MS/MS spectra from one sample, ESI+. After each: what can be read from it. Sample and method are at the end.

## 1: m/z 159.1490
70.0657 [6] [C4H8N+ (C4H11NO lost)] 72.0809 [19] [C4H10N+ (C4H9NO lost)] 82.0541 [15] 83.0589 [7] 84.0460 [7] 86.0971 [100] [C5H12N+ (C3H7NO lost)] 87.1006 [5] 88.0758 [5] [C4H10NO+ (C4H9N lost)] 96.0805 [15] [C6H10N+ (C2H9NO lost)] 101.0603 [6] 111.0558 [18] 112.0281 [4] 114.0914 [4] [C6H12NO+ (C2H7N lost)] 142.1222 [22] [C8H16NO+ (NH3 lost)]
Annotation?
Likely formula C8H18N2O ([M+H]+, ion C8H19N2O+). It comes off at 0.2 min.
Ranked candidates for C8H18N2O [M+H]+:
- C3:0 Cadaverine, CCC(=O)NCCCCCN 0.12
- CC(=O)CNCCCCCN (in silico) 0.08
- other 0.80

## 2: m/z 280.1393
84.0447 [23] [C4H6NO+ (C7H16O6 lost)] 84.0814 [15] [C5H10N+ (C6H12O7 lost)] 121.9914 [18] 130.0499 [30] [C5H8NO3+ (C6H14O4 lost)] 130.0862 [18] [C6H12NO2+ (C5H10O5 lost)] 140.0019 [45] 150.0796 [17] 152.0320 [100] 158.0122 [18] 167.9968 [22] 198.1134 [22] [C10H16NO3+ (CH6O4 lost)] 216.1230 [64] [C10H18NO4+ (CH2O2 + H2O lost)] 244.1184 [29] [C11H18NO5+ (2 H2O lost)] 262.1282 [30] [C11H20NO6+ (H2O lost)]
What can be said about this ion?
Likely formula C11H21NO7 ([M+H]+, ion C11H22NO7+). It comes off at 0.3 min.
Ranked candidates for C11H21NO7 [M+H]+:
- CC(C)C(NCC(=O)C(O)C(O)C(O)CO)C(=O)O 0.08
- N-(1-Deoxy-1-fructosyl)valine, CC(C)C(NCC1(O)OC(CO)C(O)C1O)C(=O)O 0.08
- N-(1-deoxy-fructopyranos-1-yl)-valine betaine, CC(C)C(NCC1(O)OCC(O)C(O)C1O)C(=O)O 0.06
- CC(C)C(NC(C=O)C(O)C(O)C(O)CO)C(=O)O 0.05
- other 0.73

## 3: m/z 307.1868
84.0813 [20] [C5H10N+] 86.0963 [12] [C5H12N+] 98.0967 [6] [C6H12N+] 126.0919 [18] [C7H12NO+ (C6H15NO5 lost)] 128.1068 [31] [C7H14NO+ (C6H13NO5 lost)] 130.0500 [7] [C5H8NO3+ (C8H19NO3 lost)] 134.0461 [9] 145.1336 [11] [C7H17N2O+ (C6H10O5 lost)] 164.1069 [27] [C10H14NO+ (C3H13NO5 lost)] 176.1072 [19] [C11H14NO+ (C2H13NO5 lost)] 194.1174 [7] [C11H16NO2+ (C2H11NO4 lost)] 223.1441 [100] [C12H19N2O2+ (CH8O4 lost)] 224.1475 [10] 253.1542 [11] [C13H21N2O3+ (3 H2O lost)]
What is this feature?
Likely formula C13H26N2O6 ([M+H]+, ion C13H27N2O6+). Class: Organooxygen compounds. It comes off at 0.3 min.
Ranked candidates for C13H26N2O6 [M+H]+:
- CC(=O)NCCCCCNCC(=O)C(O)C(O)C(O)CO (in silico) 0.17
- CC(=O)NCCCCCNC(C=O)C(O)C(O)C(O)CO (in silico) 0.06
- other 0.77

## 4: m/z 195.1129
70.0657 [23] [C4H8N+ (C6H7NO2 lost)] 98.0607 [45] [C5H8NO+ (C5H7NO lost)] 99.0657 [4] 122.0970 [20] [C8H12N+ (C2H3NO2 lost)] 125.0712 [100] [C6H9N2O+ (C4H6O lost)] 126.0740 [7] 153.0646 [5] 154.0735 [21] [C7H10N2O2+•] 167.1180 [61] [C9H15N2O+ (CO lost)] 168.1210 [4] 193.0978 [5] 195.1127 [96] [C10H15N2O2+ (precursor)]
What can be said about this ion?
Likely formula C10H14N2O2 ([M+H]+, ion C10H15N2O2+). Class: Carboxylic acids and derivatives. It comes off at 0.3 min.
Ranked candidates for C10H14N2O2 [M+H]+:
- O=C1C2CCCN2C(=O)C2CCCN12 0.28
- C=CCC1NC(=O)C2CCCN2C1=O 0.18
- other 0.54

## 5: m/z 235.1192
70.0656 [4] [C4H8N+ (C7H7N3O2 lost)] 82.0533 [8] 83.0609 [5] [C4H7N2+ (C7H8N2O2 lost)] 93.0451 [5] [C5H5N2+ (C6H10N2O2 lost)] 110.0714 [100] [C5H8N3+ (C6H7NO2 lost)] 111.0752 [5] 121.0400 [3] [C6H5N2O+ (C5H10N2O lost)] 149.0704 [4] [C8H9N2O+ (C3H6N2O lost)] 154.0731 [5] 162.1025 [15] [C9H12N3+ (C2H3NO2 lost)] 166.0606 [4] [C7H8N3O2+ (C4H7N lost)] 207.1243 [6] [C10H15N4O+ (CO lost)] 217.1086 [8] [C11H13N4O+ (H2O lost)] 235.1188 [49] [C11H15N4O2+ (precursor)]
What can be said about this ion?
Putatively Cyclo(his-pro) (C11H14N4O2, [M+H]+): O=C1NC(Cc2cnc[nH]2)C(=O)N2CCCC12. It comes off at 0.4 min.

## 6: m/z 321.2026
70.0663 [13] [C4H8N+] 84.0807 [9] [C5H10N+] 140.1075 [15] [C8H14NO+ (C6H15NO5 lost)] 142.1230 [81] [C8H16NO+ (C6H13NO5 lost)] 143.1240 [7] 150.0920 [35] [C9H12NO+ (C5H17NO5 lost)] 154.0853 [7] 159.1483 [12] 180.1010 [12] 237.1604 [100] [C13H21N2O2+ (CH8O4 lost)] 238.1651 [15] 267.1728 [6] 285.1818 [7] [C14H25N2O4+ (2 H2O lost)] 319.1368 [10]
Best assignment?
Likely formula C14H28N2O6 ([M+H]+, ion C14H29N2O6+). It comes off at 0.4 min.

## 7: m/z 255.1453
70.0656 [6] [C4H8N+ (C7H11N3O3 lost)] 98.0604 [9] [C5H8NO+ (C6H11N3O2 lost)] 113.0717 [3] 125.0711 [21] [C6H9N2O+ (C5H10N2O2 lost)] 167.1179 [31] [C9H15N2O+ (C2H4N2O2 lost)] 195.1128 [100] [C10H15N2O2+ (CH4N2O lost)] 196.1163 [9] 238.1187 [14] [C11H16N3O3+ (NH3 lost)]
What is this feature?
The ion is C11H19N4O3+. It comes off at 0.5 min.
Ranked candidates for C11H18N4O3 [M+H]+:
- NC(O)=NCCCC1NC(=O)C2CCCN2C1=O (in silico) 0.12
- other 0.88

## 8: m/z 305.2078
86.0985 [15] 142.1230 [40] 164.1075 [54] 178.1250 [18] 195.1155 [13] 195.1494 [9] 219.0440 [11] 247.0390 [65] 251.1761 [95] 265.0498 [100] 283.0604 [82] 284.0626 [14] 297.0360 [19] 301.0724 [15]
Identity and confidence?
Unassigned. It comes off at 0.6 min.

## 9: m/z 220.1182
70.0293 [22] [C3H4NO+ (C6H14O4 lost)] 72.0444 [12] [C3H6NO+ (C6H12O4 lost)] 85.0663 [9] 90.0552 [31] [C3H8NO2+ (C6H10O3 lost)] 95.0488 [48] [C6H7O+ (C3H11NO4 lost)] 96.0802 [14] [C6H10N+ (C3H8O5 lost)] 98.0240 [63] [C4H4NO2+ (C5H14O3 lost)] 113.0584 [12] 124.0755 [100] [C7H10NO+ (C2H8O4 lost)] 125.0804 [15] 142.0862 [33] [C7H12NO2+ (C2H6O3 lost)] 158.0601 [10] 184.0959 [21] [C9H14NO3+ (2 H2O lost)] 202.1080 [41] [C9H16NO4+ (H2O lost)]
Identity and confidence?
Tentative: pantothenic acid (C9H17NO5, [M+H]+), CC(C)(CO)C(O)C(=O)NCCC(=O)O, or a close isomer. It comes off at 0.7 min.

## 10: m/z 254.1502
98.0602 [6] [C5H8NO+ (C7H12N2O2 lost)] 125.0707 [13] [C6H9N2O+ (C6H11NO2 lost)] 167.1183 [25] [C9H15N2O+ (C3H5NO2 lost)] 195.1128 [100] [C10H15N2O2+ (C2H5NO lost)] 196.1168 [8]
Identity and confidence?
Likely formula C12H19N3O3 ([M+H]+, ion C12H20N3O3+). Class: Carboxylic acids and derivatives. It comes off at 1.0 min.
Ranked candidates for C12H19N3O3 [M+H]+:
- CC(=O)NCCCC1NC(=O)C2CCCN2C1=O (in silico) 0.22
- other 0.78

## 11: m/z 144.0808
77.0390 [9] [C6H5+ (C4H5N lost)] 89.0367 [4] 90.0466 [6] 91.0546 [32] [C7H7+ (C3H3N lost)] 115.0540 [80] [C9H7+ (CH3N lost)] 116.0602 [20] 117.0594 [57] 118.0636 [9] 126.0484 [4] 127.0543 [20] [C10H7+ (NH3 lost)] 128.0524 [11] 129.0563 [6] 142.0649 [23] 144.0806 [100] [C10H10N+ (precursor)]
Identity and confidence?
The ion is C10H10N+. Class: Indoles and derivatives. It comes off at 1.4 min.

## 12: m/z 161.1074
91.0559 [4] 115.0542 [20] [C9H7+ (CH6N2 lost)] 117.0687 [24] 127.0538 [4] 128.0498 [8] 143.0728 [44] [C10H9N+•] 144.0807 [100] [C10H10N+ (NH3 lost)] 145.0835 [11] 155.0609 [8]
What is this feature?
The ion is C10H13N2+. Class: Indoles and derivatives. It comes off at 1.4 min.

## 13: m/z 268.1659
70.0640 [6] 84.0813 [7] [C5H10N+ (C8H12N2O3 lost)] 107.0501 [7] [C7H7O+ (C6H15N3O2 lost)] 125.0715 [33] [C6H9N2O+ (C7H13NO2 lost)] 126.0920 [6] [C7H12NO+ (C6H10N2O2 lost)] 131.0019 [7] 149.0122 [5] 154.0758 [12] 177.0083 [4] 181.1327 [10] [C10H17N2O+ (C3H5NO2 lost)] 209.1287 [100] [C11H17N2O2+ (C2H5NO lost)] 210.1334 [8] 226.1560 [18] [C11H20N3O2+ (C2H2O lost)] 227.1578 [4]
Which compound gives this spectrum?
Likely formula C13H21N3O3 ([M+H]+, ion C13H22N3O3+). It comes off at 1.7 min.
Ranked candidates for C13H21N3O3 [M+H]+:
- CC(=O)NCCCCC1NC(=O)C2CCCN2C1=O (in silico) 0.21
- other 0.79

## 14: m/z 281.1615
149.0109 [3] 151.0387 [100] [C8H7O3+ (C5H14N4 lost)] 152.0423 [13] 221.1301 [9] [C12H17N2O2+ (CH4N2O lost)] 222.1133 [12] [C12H16NO3+ (CH5N3 lost)] 264.1353 [5] [C13H18N3O3+ (NH3 lost)] 281.1599 [4] [C13H21N4O3+ (precursor)]
Which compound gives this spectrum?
Likely formula C13H20N4O3 ([M+H]+, ion C13H21N4O3+). It comes off at 1.8 min.
Ranked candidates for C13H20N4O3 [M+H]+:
- COc1cc(C(=O)NCCCCNC(=N)N)ccc1O (in silico) 0.10
- other 0.90

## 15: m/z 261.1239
70.0666 [8] 91.0532 [17] 98.0606 [23] [C5H8NO+ (C9H9NO2 lost)] 107.0489 [77] [C7H7O+ (C7H10N2O2 lost)] 113.0715 [10] [C5H9N2O+ (C9H8O2 lost)] 119.0489 [11] [C8H7O+ (C6H10N2O2 lost)] 131.0020 [31] 136.0759 [100] [C8H10NO+ (C6H7NO2 lost)] 137.0768 [9] 149.0126 [18] 154.0743 [57] [C7H10N2O2+•] 155.0819 [26] [C7H11N2O2+ (C7H6O lost)] 233.1255 [7] 261.1235 [14] [C14H17N2O3+ (precursor)]
Identity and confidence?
Tentative: cyclo(tyrosyl-prolyl) (C14H16N2O3, [M+H]+), O=C1C(Cc2ccc(O)cc2)N=C(O)C2CCCN12, or a close isomer. It comes off at 2.0 min.

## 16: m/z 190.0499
89.0389 [10] [C7H5+ (C3H3NO3 lost)] 116.0497 [38] [C8H6N+ (C2H2O3 lost)] 144.0444 [97] [C9H6NO+ (CH2O2 lost)] 145.0481 [8] 162.0551 [100] [C9H8NO2+ (CO lost)] 163.0574 [7]
What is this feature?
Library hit: Kynurenic acid; C10H7NO3; [M+H]+; c1cccc2c(O)cc(C(=O)O)nc12. It comes off at 2.1 min.

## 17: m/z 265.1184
84.0445 [49] [C4H6NO+ (C9H11NO3 lost)] 85.0454 [4] 91.0542 [54] [C7H7+ benzyl/tropylium] 92.0572 [5] 129.0682 [4] 130.0495 [100] [C5H8NO3+ (C8H9NO lost)] 131.0007 [4] 131.0536 [11] 136.0779 [20] 137.0866 [4] 147.0761 [3] [C5H11N2O3+ (C8H6O lost)] 151.0399 [5] 167.1563 [3] 168.0453 [3]
Best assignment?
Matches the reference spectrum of Phenylacetylglutamine. Formula C13H16N2O4, ion [M+H]+, structure N=C(O)CCC(N=C(O)Cc1ccccc1)C(=O)O. It comes off at 2.2 min.

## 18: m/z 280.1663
109.0783 [12] 121.0764 [10] [C7H9N2+ (C7H13NO3 lost)] 124.0633 [11] [C6H8N2O+•] 125.0712 [23] [C6H9N2O+ (C8H13NO2 lost)] 137.0707 [55] [C7H9N2O+ (C7H13NO2 lost)] 149.0724 [8] 152.1059 [7] 165.0656 [20] [C8H9N2O2+ (C6H13NO lost)] 177.1388 [51] [C11H17N2+ (C3H5NO3 lost)] 178.1447 [7] 193.1336 [100] [C11H17N2O+ (C3H5NO2 lost)] 221.1279 [39] [C12H17N2O2+ (C2H5NO lost)] 234.1615 [16] [C13H20N3O+ (CH2O2 lost)] 262.1527 [13]
What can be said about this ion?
Likely formula C14H21N3O3 ([M+H]+, ion C14H22N3O3+). It comes off at 2.2 min.

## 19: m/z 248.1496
67.0550 [5] [C5H7+ (C6H15NO5 lost)] 82.0655 [12] 83.0493 [6] [C5H7O+ (C6H15NO4 lost)] 95.0512 [4] 98.0611 [11] [C5H8NO+ (C6H14O4 lost)] 100.0761 [100] [C5H10NO+ (C6H12O4 lost)] 101.0607 [38] [C5H9O2+ (C6H13NO3 lost)] 112.0753 [6] [C6H10NO+ (C5H12O4 lost)] 113.0597 [7] [C6H9O2+ (C5H13NO3 lost)] 118.0872 [11] [C5H12NO2+ (C6H10O3 lost)] 126.0548 [5] [C6H8NO2+ (C5H14O3 lost)] 212.1300 [7] 230.1400 [13] [C11H20NO4+ (H2O lost)]
Which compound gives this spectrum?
Level 3: related to the [M+H]+ ion of Hopantenic acid, CC(C)(CO)C(O)C(=O)NCCCC(=O)O, with +CH2 (+14.0157 Da). That gives C11H21NO5 ([M+H]+). Suggests one more CH2 (methylated form or homolog). The link is tentative. It comes off at 2.2 min.

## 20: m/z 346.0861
107.0723 [8] 122.0597 [11] [C7H8NO+] 135.0556 [91] [C7H7N2O+] 150.0551 [31] [C8H8NO2+ (C8H8N2O2S lost)] 166.0199 [7] 180.0115 [14] [C8H6NO2S+ (C8H10N2O2 lost)] 180.0655 [9] [C9H10NO3+ (C7H6N2OS lost)] 181.0734 [10] 196.0433 [8] [C9H10NO2S+ (C7H6N2O2 lost)] 212.0378 [100] [C9H10NO3S+ (C7H6N2O lost)] 213.0408 [8] 313.1057 [25] [C16H15N3O4+•] 330.0919 [8] 346.0852 [18] [C16H16N3O4S+ (precursor)]
What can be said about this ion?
Likely formula C16H15N3O4S ([M+H]+, ion C16H16N3O4S+). It comes off at 2.3 min.
Ranked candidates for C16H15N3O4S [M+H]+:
- COc1c(C(=O)O)cnc(CSc2nc3ccc(O)cc3[nH]2)c1C (in silico) 0.19
- other 0.81

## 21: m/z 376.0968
107.0730 [10] [C7H9N+•] 122.0604 [8] [C7H8NO+] 135.0677 [14] [C8H9NO+•] 150.0503 [22] 163.0632 [8] 165.0661 [100] [C8H9N2O2+] 180.0663 [9] [C9H10NO3+ (C8H8N2O2S lost)] 181.0070 [25] [C7H5N2O2S+ (C10H13NO3 lost)] 181.0734 [17] [C9H11NO3+•] 196.0304 [52] 212.0380 [62] [C9H10NO3S+ (C8H8N2O2 lost)] 328.0926 [13] [C16H14N3O5+ (CH4S lost)] 343.1153 [17] [C17H17N3O5+•] 376.0961 [29] [C17H18N3O5S+ (precursor)]
What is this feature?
Likely formula C17H17N3O5S ([M+H]+, ion C17H18N3O5S+). Class: Benzimidazoles. It comes off at 2.3 min.

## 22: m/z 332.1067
121.0885 [4] 123.0678 [12] [C7H9NO+•] 135.0555 [32] [C7H7N2O+ (C9H11NO2S lost)] 136.0757 [4] [C8H10NO+ (C8H8N2O2S lost)] 138.0914 [16] [C8H12NO+ (C8H6N2O2S lost)] 139.0756 [6] [C8H11O2+ (C8H7N3OS lost)] 152.0705 [20] [C8H10NO2+ (C8H8N2OS lost)] 166.0859 [5] [C9H12NO2+ (C7H6N2OS lost)] 167.0940 [6] 198.0583 [100] [C9H12NO2S+ (C7H6N2O lost)] 199.0612 [9] 284.1026 [5] [C15H14N3O3+ (CH4S lost)] 299.1259 [11] [C16H17N3O3+•] 332.1062 [11] [C16H18N3O3S+ (precursor)]
Identity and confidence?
Likely formula C16H17N3O3S ([M+H]+, ion C16H18N3O3S+). It comes off at 2.4 min.
Ranked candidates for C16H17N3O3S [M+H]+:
- COc1c(CO)cnc(CSc2nc3ccc(O)cc3[nH]2)c1C (in silico) 0.15
- COc1c(C)cnc(CSc2nc3ccc(O)cc3[nH]2)c1OC 0.08
- other 0.77

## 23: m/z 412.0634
135.0551 [14] [C7H7N2O+] 137.0815 [13] 150.0919 [13] [C9H12NO+] 165.0152 [26] 168.0478 [19] [C8H10NOS+] 180.0484 [25] [C9H10NOS+] 198.0603 [37] 266.0941 [21] [C15H12N3O2+ (CH6O4S2 lost)] 280.1080 [13] 281.1175 [41] 282.1205 [15] 314.0972 [100] [C16H16N3O2S+ (H2O4S lost)] 315.0991 [15] 332.1071 [18] [C16H18N3O3S+ (SO3 lost)]
Which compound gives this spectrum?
Likely formula C16H17N3O6S2 ([M+H]+, ion C16H18N3O6S2+). It comes off at 2.4 min.
Ranked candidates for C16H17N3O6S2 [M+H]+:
- COc1c(C)cnc(CSc2nc3ccc(O)cc3[nH]2)c1COS(=O)(=O)O (in silico) 0.07
- COc1c(COS(=O)(=O)O)cnc(CSc2nc3ccc(O)cc3[nH]2)c1C (in silico) 0.04
- other 0.89

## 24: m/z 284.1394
120.0801 [6] [C8H10N+ (C8H8N2O2 lost)] 147.0550 [6] [C8H7N2O+ (C8H11NO lost)] 150.0904 [5] 226.0990 [6] 240.1141 [7] [C14H14N3O+ (C2H4O lost)] 241.1199 [4] 252.1133 [28] [C15H14N3O+ (CH4O lost)] 253.1177 [6] 254.0927 [21] [C14H12N3O2+ (C2H6 lost)] 266.0922 [5] 268.1087 [10] [C15H14N3O2+ (CH4 lost)] 269.1154 [44] [C15H15N3O2+•] 270.1223 [7] 284.1400 [100] [C16H18N3O2+ (precursor)]
Best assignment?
Likely formula C16H17N3O2 ([M+H]+, ion C16H18N3O2+). It comes off at 2.4 min.
Ranked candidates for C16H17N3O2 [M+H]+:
- COc1c(C)cnc(Cc2nc3ccc(O)cc3[nH]2)c1C (in silico) 0.20
- COc1ccc2nc(Cc3[nH]cc(C)c(=O)c3C)[nH]c2c1 0.06
- other 0.74

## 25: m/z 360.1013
107.0732 [5] 122.0598 [8] [C7H8NO+] 134.0478 [9] 135.0681 [8] 149.0710 [100] [C8H9N2O+] 150.0549 [21] [C8H8NO2+] 180.0116 [8] 180.0350 [19] [C8H8N2OS+•] 180.0655 [8] [C9H10NO3+ (C8H8N2OS lost)] 181.0733 [10] 212.0377 [79] [C9H10NO3S+ (C8H8N2O lost)] 213.0408 [9] 327.1213 [23] [C17H17N3O4+•] 360.1014 [21] [C17H18N3O4S+ (precursor)]
What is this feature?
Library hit: Omeprazole sulfide 5-carboxylic acid; C17H17N3O4S; [M+H]+; COc1ccc2[nH]c(SCc3ncc(C(=O)O)c(OC)c3C)nc2c1. It comes off at 2.6 min.

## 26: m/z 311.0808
92.0500 [17] [C6H6N+] 108.0447 [40] [C6H6NO+] 127.0505 [3] 141.0533 [4] 154.0613 [11] [C6H8N3O2+ (C6H7NO2S lost)] 155.0687 [8] 156.0115 [38] [C6H6NO2S+ (C6H9N3O2 lost)] 156.0770 [100] [C6H10N3O2+ (C6H5NO2S lost)] 157.0797 [6] 173.0586 [9] 218.0230 [10] [C6H8N3O4S+ (C6H7N lost)] 230.0802 [5] 245.1035 [13] [C12H13N4O2+ (H2O2S lost)] 311.0812 [17] [C12H15N4O4S+ (precursor)]
What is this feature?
The ion is C12H15N4O4S+. Class: Benzene and substituted derivatives. It comes off at 2.9 min.

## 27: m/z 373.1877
85.0293 [26] [C4H5O2+] 91.0554 [9] [C7H7+] 97.0289 [26] [C5H5O2+] 105.0706 [22] [C8H9+] 119.0862 [13] [C9H11+] 127.0402 [15] [C6H7O3+] 133.1021 [40] [C10H13+] 137.0610 [11] [C8H9O2+] 147.1177 [100] [C11H15+] 148.1210 [11] 151.0769 [9] 165.1286 [21] [C11H17O+] 175.1129 [13] [C12H15O+ (C6H14O7 lost)] 193.1230 [40] [C12H17O2+ (C6H12O6 lost)]
Identity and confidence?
The ion is C18H29O8+. It comes off at 2.9 min.

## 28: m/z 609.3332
124.0772 [8] 180.1032 [100] [C10H14NO2+] 181.1071 [13] 182.0824 [5] [C9H12NO3+] 287.1401 [12] [C16H19N2O3+] 303.1715 [42] [C17H23N2O3+] 304.1769 [8] 305.1533 [9] [C21H21O2+] 395.1117 [6] 484.2462 [10] 485.2463 [6] [C30H33N2O4+ (C3H12N2O3 lost)] 605.9990 [6] 606.3349 [8] 607.3198 [5]
What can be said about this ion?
Likely formula C33H44N4O7 ([M+H]+, ion C33H45N4O7+). It comes off at 3.1 min.
Ranked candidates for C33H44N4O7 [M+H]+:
- CCC1=C(C)C(Cc2[nH]c(Cc3[nH]c(CC4NC(=O)C(C)=C4CCO)c(C)c3CCC(=O)O)c(CCC(=O)O)c2C)NC1=O 0.15
- other 0.85

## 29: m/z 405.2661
145.1027 [12] 147.1175 [13] [C11H15+] 159.1181 [12] [C12H15+] 197.1336 [18] [C15H17+] 243.1393 [12] [C16H19O2+ (C8H18O3 lost)] 305.2291 [17] 323.2393 [68] [C23H31O+ (CH6O4 lost)] 324.2437 [19] 333.2234 [16] [C24H29O+ (H8O4 lost)] 341.2500 [45] [C23H33O2+ (CH2O2 + H2O lost)] 351.2348 [40] 369.2449 [100] [C24H33O3+ (2 H2O lost)] 370.2488 [27] 387.2563 [24]
Identity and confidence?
[M+H]+ of C24H36O5. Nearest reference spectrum 3a-7,12-diketo-cholanic-acid, CC(CCC(=O)O)C1CCC2C3C(=O)CC4CC(O)CCC4(C)C3CC(=O)C12C; the fit is partial, so an isomer is as likely. It comes off at 3.1 min.

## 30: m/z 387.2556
105.0706 [100] [C8H9+] 119.0864 [35] [C9H11+] 145.1031 [50] 157.1017 [45] [C12H13+] 185.1325 [42] [C14H17+] 197.1336 [43] [C15H17+ (C9H18O4 lost)] 209.1331 [36] [C16H17+ (C8H18O4 lost)] 211.1496 [57] [C16H19+ (C8H16O4 lost)] 305.2296 [47] 333.2247 [39] 335.2377 [36] 351.2346 [51] [C24H31O2+ (2 H2O lost)] 353.2497 [87] 371.2587 [57]
Identity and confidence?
Level 3: related to the [M+H-2H2O]+ ion of 3alpha,6beta,7beta,12alpha-Tetrahydroxy-5beta-cholan-24-oic Acid, CC(CCC(=O)O)C1CCC2C3C(O)C(O)C4CC(O)CCC4(C)C3CC(O)C12C, with -H2 (-2.0157 Da). Ion formula C24H35O4+. The link is tentative. It comes off at 3.2 min.

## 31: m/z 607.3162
148.0768 [28] [C9H10NO+] 166.0871 [100] [C9H12NO2+] 167.0904 [13] 180.1026 [38] [C10H14NO2+] 273.1613 [14] [C16H21N2O2+] 287.1416 [7] 291.1721 [23] [C16H23N2O3+] 301.1566 [14] [C17H21N2O3+] 303.1723 [15] [C17H23N2O3+] 305.1512 [9] [C16H21N2O4+] 345.1480 [7] [C23H21O3+] 346.1548 [7] [C21H20N3O2+] 359.1637 [13] [C24H23O3+] 482.2319 [11]
Annotation?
Likely formula C33H42N4O7 ([M+H]+, ion C33H43N4O7+). It comes off at 3.2 min.

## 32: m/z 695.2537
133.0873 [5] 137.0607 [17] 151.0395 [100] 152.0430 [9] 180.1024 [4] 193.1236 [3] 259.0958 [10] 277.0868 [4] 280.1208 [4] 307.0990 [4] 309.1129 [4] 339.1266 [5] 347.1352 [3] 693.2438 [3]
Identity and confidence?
Unassigned. It comes off at 3.2 min.

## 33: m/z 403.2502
145.1024 [22] [C11H13+] 147.1184 [23] 159.1176 [30] [C12H15+] 195.0751 [46] 195.1171 [25] [C15H15+] 197.1338 [49] [C15H17+] 211.1496 [31] [C16H19+ (C8H16O5 lost)] 257.1560 [25] 303.2117 [24] [C23H27+ (CH8O5 lost)] 321.2231 [67] [C23H29O+ (CH6O4 lost)] 339.2342 [68] [C23H31O2+ (CH2O2 + H2O lost)] 349.2184 [53] [C24H29O2+ (3 H2O lost)] 367.2289 [100] [C24H31O3+ (2 H2O lost)] 368.2313 [25]
Which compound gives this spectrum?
C24H34O5, seen as [M+H]+. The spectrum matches Dehydrocholic acid, CC(CCC(=O)O)C1CCC2C3C(=O)CC4CC(=O)CCC4(C)C3CC(=O)C12C (MSI level 2). It comes off at 3.2 min.
